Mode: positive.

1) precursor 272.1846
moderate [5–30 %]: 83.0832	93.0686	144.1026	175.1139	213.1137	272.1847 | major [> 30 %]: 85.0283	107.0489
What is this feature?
Ion formula C14H26NO4+; adduct and structure open. Class: Fatty Acyls. RT = 169 s.
Peaks:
- 272.1847 C14H26NO4+ (precursor)
- 107.0489 C7H7O+
- 85.0283 C4H5O2+

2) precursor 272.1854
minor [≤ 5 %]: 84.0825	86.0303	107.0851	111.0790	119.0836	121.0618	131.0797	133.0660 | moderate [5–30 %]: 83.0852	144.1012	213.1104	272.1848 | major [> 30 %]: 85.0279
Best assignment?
Fragments are those of a acylcarnitine. Mass fits CAR 7:1, C14H25NO4, as [M+H]+. Double-bond position and branching are not determined. RT = 176 s.
Peaks:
- 272.1848 C14H26NO4+ (precursor)
- 144.1012 C7H14NO2+
- 85.0279 C4H5O2+
- 83.0852 C6H11+

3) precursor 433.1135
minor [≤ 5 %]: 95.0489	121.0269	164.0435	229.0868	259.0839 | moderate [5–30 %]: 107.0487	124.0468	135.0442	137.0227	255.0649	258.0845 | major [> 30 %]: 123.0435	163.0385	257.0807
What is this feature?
Ion formula C21H21O10+; adduct and structure open. Class: Isoflavonoids. RT = 179 s.
Peaks:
- 257.0807 C15H13O4+
- 255.0649 C15H11O4+
- 163.0385 C9H7O3+
- 137.0227 C7H5O3+
- 135.0442 C8H7O2+
- 123.0435 C7H7O2+
- 107.0487 C7H7O+
- 95.0489 C6H7O+

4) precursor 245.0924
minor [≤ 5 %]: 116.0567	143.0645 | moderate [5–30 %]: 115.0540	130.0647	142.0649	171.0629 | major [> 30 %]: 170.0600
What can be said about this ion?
C13H13N2O3+; most likely C13H12N2O3 as [M+H]+. No structure assigned. Class: Carboxylic acids and derivatives. RT = 184 s.
Peaks:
- 170.0600 C11H8NO+ (loss of C2H5NO2)
- 142.0649 C10H8N+
- 130.0647 C9H8N+
- 115.0540 C9H7+
Chance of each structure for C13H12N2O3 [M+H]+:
- Indolyl-3-acryloylglycine, O=C(O)CNC(=O)C=Cc1c[nH]c2ccccc12 0.30
- 2-[3-(1H-indol-2-yl)prop-2-enoylamino]acetic acid, O=C(O)CNC(=O)C=Cc1cc2ccccc2[nH]1 0.18
- something else 0.52

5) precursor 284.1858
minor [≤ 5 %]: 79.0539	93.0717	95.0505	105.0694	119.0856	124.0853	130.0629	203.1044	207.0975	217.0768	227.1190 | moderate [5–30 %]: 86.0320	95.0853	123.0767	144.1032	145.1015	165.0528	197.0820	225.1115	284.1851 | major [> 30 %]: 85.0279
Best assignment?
Ion formula C15H26NO4+; adduct and structure open. Class: Fatty Acyls. RT = 189 s.
Peaks:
- 284.1851 C15H26NO4+ (precursor)
- 225.1115 C12H17O4+ (loss of C3H9N)
- 145.1015 C11H13+
- 95.0853 C7H11+
- 85.0279 C4H5O2+

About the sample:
Species: Homo sapiens
MS platform: maXis
Material: urine
Treatment: storage in freezer for 3 months
Dataset: Urine Storage Study 5.16.22
